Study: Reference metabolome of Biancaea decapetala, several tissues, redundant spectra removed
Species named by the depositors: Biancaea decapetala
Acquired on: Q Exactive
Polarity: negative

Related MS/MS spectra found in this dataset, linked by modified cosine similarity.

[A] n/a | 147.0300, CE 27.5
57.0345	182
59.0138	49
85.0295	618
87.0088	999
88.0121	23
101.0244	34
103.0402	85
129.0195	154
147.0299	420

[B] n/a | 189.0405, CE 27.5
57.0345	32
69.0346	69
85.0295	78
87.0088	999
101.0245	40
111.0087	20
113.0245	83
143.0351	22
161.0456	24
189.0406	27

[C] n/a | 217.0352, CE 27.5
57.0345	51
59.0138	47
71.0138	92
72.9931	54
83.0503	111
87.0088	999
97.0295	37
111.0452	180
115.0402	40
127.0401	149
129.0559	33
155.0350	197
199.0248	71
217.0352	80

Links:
B vs A: delta m/z 42.0105, +C2H2O
C vs A: delta m/z 70.0052, +C3H2O2

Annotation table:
A: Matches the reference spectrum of Citramalic acid. Formula C5H8O5, ion [M-H]-, structure CC(O)(CC(=O)O)C(=O)O.
B: Ion C7H9O6-, likely [M-H]- of C7H10O6; structure open.
C: Fragment formulas: 155.0350 C7H7O4-, 127.0401 C6H7O3-, 111.0452 C6H7O2-, 87.0088 C3H3O3-. Ion C8H9O7-, likely [M-H]- of C8H10O7; structure open. Estimated probability 0.94.
